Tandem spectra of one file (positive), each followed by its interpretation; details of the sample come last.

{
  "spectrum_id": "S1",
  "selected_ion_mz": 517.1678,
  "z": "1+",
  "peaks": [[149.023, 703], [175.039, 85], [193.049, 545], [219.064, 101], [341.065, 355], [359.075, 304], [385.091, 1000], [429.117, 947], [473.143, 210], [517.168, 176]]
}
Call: Ion formula C26H29O11+; adduct and structure open. (p = 0.95). Eluted at 693 s.
Peak assignments: 149.023 C8H5O3+; 175.039 C10H7O3+; 193.049 C10H9O4+; 219.064 C12H11O4+; 341.065 C18H13O7+ (C8H16O4 lost); 359.075 C18H15O8+ (C8H14O3 lost); 385.091 C20H17O8+ (C6H12O3 lost); 429.117 C22H21O9+ (C4H8O2 lost); 473.143 C24H25O10+ (C2H4O lost); 517.168 precursor

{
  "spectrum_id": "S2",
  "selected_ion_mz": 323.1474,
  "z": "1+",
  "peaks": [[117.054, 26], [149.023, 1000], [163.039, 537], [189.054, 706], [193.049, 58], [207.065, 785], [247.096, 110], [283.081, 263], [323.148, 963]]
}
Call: Ion formula C17H23O6+; adduct and structure open. Likely class: Benzene and substituted derivatives. (p = 0.93). Eluted at 696 s.
Peak assignments: 149.023 C8H5O3+ (C9H18O3 lost); 163.039 C9H7O3+ (C8H16O3 lost); 189.054 C11H9O3+ (C6H14O3 lost); 193.049 C10H9O4+ (C7H14O2 lost); 207.065 C11H11O4+ (C6H12O2 lost); 247.096 C14H15O4+ (C3H8O2 lost); 323.148 precursor

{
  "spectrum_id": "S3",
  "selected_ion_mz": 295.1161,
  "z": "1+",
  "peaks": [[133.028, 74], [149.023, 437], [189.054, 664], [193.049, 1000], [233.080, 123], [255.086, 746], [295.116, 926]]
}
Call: Ion formula C15H19O6+; adduct and structure open. Likely class: Benzene and substituted derivatives. (p = 0.99). Eluted at 697 s.
Peak assignments: 133.028 C8H5O2+ (C7H14O4 lost); 149.023 C8H5O3+ (C7H14O3 lost); 189.054 C11H9O3+ (C4H10O3 lost); 193.049 C10H9O4+ (C5H10O2 lost); 233.080 C13H13O4+ (C2H6O2 lost); 255.086 C12H15O6+ (C3H4 lost); 295.116 precursor

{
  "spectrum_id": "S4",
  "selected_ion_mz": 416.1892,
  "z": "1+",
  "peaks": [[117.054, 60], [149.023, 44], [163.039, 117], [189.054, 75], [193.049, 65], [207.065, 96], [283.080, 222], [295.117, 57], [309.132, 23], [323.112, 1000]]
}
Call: C19H30NO9+; most likely C19H26O9 as [M+NH4]+. No structure assigned. Likely class: Benzene and substituted derivatives. (p = 0.93). Eluted at 698 s.
Peak assignments: 117.054 C5H9O3+; 149.023 C8H5O3+; 163.039 C9H7O3+; 189.054 C11H9O3+; 193.049 C10H9O4+; 207.065 C11H11O4+; 283.080 C13H15O7+ (C6H15NO2 lost); 295.117 C15H19O6+ (C4H11NO3 lost); 323.112 C16H19O7+ (C3H11NO2 lost)

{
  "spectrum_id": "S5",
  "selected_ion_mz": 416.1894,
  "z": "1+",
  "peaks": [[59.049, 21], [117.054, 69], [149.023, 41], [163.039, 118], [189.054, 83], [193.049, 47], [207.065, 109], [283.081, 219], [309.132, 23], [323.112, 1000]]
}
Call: C19H30NO9+; most likely C19H26O9 as [M+NH4]+. No structure assigned. Likely class: Benzene and substituted derivatives. (p = 0.93). Eluted at 698 s.
Peak assignments: 117.054 C5H9O3+; 149.023 C8H5O3+; 163.039 C9H7O3+; 189.054 C11H9O3+; 193.049 C10H9O4+; 207.065 C11H11O4+; 283.081 C13H15O7+ (C6H15NO2 lost); 323.112 C16H19O7+ (C3H11NO2 lost)

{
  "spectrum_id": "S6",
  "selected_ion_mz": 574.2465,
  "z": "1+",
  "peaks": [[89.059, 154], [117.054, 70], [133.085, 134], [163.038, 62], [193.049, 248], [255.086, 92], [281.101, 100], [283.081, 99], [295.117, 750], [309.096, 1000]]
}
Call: C26H40NO13+; most likely C26H36O13 as [M+NH4]+. No structure assigned. (p = 0.82). Eluted at 699 s.
Peak assignments: 89.059 C4H9O2+; 117.054 C5H9O3+; 133.085 C6H13O3+; 163.038 C9H7O3+; 193.049 C10H9O4+; 255.086 C12H15O6+; 281.101 C14H17O6+; 283.081 C13H15O7+; 295.117 C15H19O6+; 309.096 C15H17O7+

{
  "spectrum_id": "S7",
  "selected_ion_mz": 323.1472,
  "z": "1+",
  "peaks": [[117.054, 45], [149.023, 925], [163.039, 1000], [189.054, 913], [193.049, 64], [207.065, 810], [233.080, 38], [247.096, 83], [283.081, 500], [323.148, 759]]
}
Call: Ion formula C17H23O6+; adduct and structure open. Likely class: Benzene and substituted derivatives. (p = 0.93). Eluted at 699 s.
Peak assignments: 117.054 C5H9O3+; 149.023 C8H5O3+ (C9H18O3 lost); 163.039 C9H7O3+ (C8H16O3 lost); 189.054 C11H9O3+ (C6H14O3 lost); 193.049 C10H9O4+ (C7H14O2 lost); 207.065 C11H11O4+ (C6H12O2 lost); 247.096 C14H15O4+ (C3H8O2 lost); 323.148 precursor

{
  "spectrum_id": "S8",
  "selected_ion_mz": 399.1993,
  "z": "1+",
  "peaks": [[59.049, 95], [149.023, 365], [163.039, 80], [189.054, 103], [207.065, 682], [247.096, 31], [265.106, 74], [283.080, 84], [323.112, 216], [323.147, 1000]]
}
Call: C20H31O8+; most likely C20H30O8 as [M+H]+. No structure assigned. (p = 0.93). Eluted at 702 s.
Ranked candidates for C20H30O8 [M+H]+: bis[2-(2-hydroxypropoxy)propyl] benzene-1,4-dicarboxylate, CC(O)COC(C)COC(=O)c1ccc(C(=O)OCC(C)OCC(C)O)cc1, p=0.21; CC(O)COCC(C)OC(=O)c1ccc(C(=O)OC(C)COCC(C)O)cc1, p=0.08; bis[3-(3-hydroxypropoxy)propyl] benzene-1,4-dicarboxylate, O=C(OCCCOCCCO)c1ccc(C(=O)OCCCOCCCO)cc1, p=0.06; bis[3-(3-hydroxypropoxy)propyl] benzene-1,3-dicarboxylate, O=C(OCCCOCCCO)c1cccc(C(=O)OCCCOCCCO)c1, p=0.05; not listed, p=0.60
Peak assignments: 59.049 C3H7O+; 149.023 C8H5O3+; 163.039 C9H7O3+; 189.054 C11H9O3+; 207.065 C11H11O4+ (C9H20O4 lost); 265.106 C14H17O5+ (C6H14O3 lost); 283.080 C13H15O7+ (C7H16O lost); 323.147 C17H23O6+ (C3H8O2 lost)

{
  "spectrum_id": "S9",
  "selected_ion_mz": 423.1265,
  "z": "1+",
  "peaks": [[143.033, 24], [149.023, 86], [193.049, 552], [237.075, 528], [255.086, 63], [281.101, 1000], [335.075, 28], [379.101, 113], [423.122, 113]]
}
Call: Ion formula probably C20H23O10+. (p = 0.76). Eluted at 703 s.
Peak assignments: 149.023 C8H5O3+; 193.049 C10H9O4+; 237.075 C12H13O5+ (C8H10O5 lost); 255.086 C12H15O6+ (C8H8O4 lost); 281.101 C14H17O6+ (C6H6O4 lost); 379.101 C18H19O9+ (C2H4O lost)

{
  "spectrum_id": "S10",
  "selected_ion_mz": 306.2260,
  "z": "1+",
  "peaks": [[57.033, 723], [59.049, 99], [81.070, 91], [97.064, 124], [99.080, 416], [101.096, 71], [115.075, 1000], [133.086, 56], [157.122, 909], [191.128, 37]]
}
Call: C15H32NO5+; most likely C15H28O5 as [M+NH4]+. No structure assigned. (p = 0.96). Eluted at 703 s.
Ranked candidates for C15H28O5 [M+NH4]+: C=CCOCC(C)OCC(C)OCC(C)OCC1CO1 (in silico), p=0.09; C=CCOC(C)COC(C)COC(C)COCC1CO1, p=0.04; not listed, p=0.87
Peak assignments: 57.033 C3H5O+; 59.049 C3H7O+; 81.070 C6H9+; 97.064 C6H9O+; 99.080 C6H11O+; 101.096 C6H13O+; 115.075 C6H11O2+ (C9H21NO3 lost); 133.086 C6H13O3+ (C9H19NO2 lost); 157.122 C9H17O2+ (C6H15NO3 lost)

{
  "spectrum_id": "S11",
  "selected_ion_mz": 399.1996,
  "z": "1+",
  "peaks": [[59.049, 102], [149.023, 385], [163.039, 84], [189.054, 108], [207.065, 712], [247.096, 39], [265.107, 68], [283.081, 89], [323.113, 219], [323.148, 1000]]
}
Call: C20H31O8+; most likely C20H30O8 as [M+H]+. No structure assigned. Likely class: Benzene and substituted derivatives. (p = 0.93). Eluted at 704 s.
Ranked candidates for C20H30O8 [M+H]+: bis[2-(2-hydroxypropoxy)propyl] benzene-1,4-dicarboxylate, CC(O)COC(C)COC(=O)c1ccc(C(=O)OCC(C)OCC(C)O)cc1, p=0.21; CC(O)COCC(C)OC(=O)c1ccc(C(=O)OC(C)COCC(C)O)cc1, p=0.08; bis[3-(3-hydroxypropoxy)propyl] benzene-1,4-dicarboxylate, O=C(OCCCOCCCO)c1ccc(C(=O)OCCCOCCCO)cc1, p=0.06; bis[3-(3-hydroxypropoxy)propyl] benzene-1,3-dicarboxylate, O=C(OCCCOCCCO)c1cccc(C(=O)OCCCOCCCO)c1, p=0.05; not listed, p=0.60
Peak assignments: 59.049 C3H7O+; 149.023 C8H5O3+; 163.039 C9H7O3+; 189.054 C11H9O3+; 207.065 C11H11O4+ (C9H20O4 lost); 265.107 C14H17O5+ (C6H14O3 lost); 283.081 C13H15O7+ (C7H16O lost); 323.148 C17H23O6+ (C3H8O2 lost)

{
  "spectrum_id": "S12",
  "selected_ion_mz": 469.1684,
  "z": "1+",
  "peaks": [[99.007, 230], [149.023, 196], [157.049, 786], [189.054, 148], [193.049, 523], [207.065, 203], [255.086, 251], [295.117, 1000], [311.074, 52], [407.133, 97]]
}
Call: C22H29O11+; most likely C22H28O11 as [M+H]+. No structure assigned. (p = 0.85). Eluted at 704 s.
Peak assignments: 99.007 C4H3O3+; 149.023 C8H5O3+; 157.049 C7H9O4+; 189.054 C11H9O3+; 193.049 C10H9O4+; 207.065 C11H11O4+; 255.086 C12H15O6+; 295.117 C15H19O6+ (C7H10O5 lost); 407.133 C20H23O9+ (C2H6O2 lost)

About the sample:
Source given for the study: environmental samples
Acquired on: LTQ Orbitrap Elite
Material: bulk seawater dissolved organic matter
Extract: solid phase extraction, PPL 200 mg
Study: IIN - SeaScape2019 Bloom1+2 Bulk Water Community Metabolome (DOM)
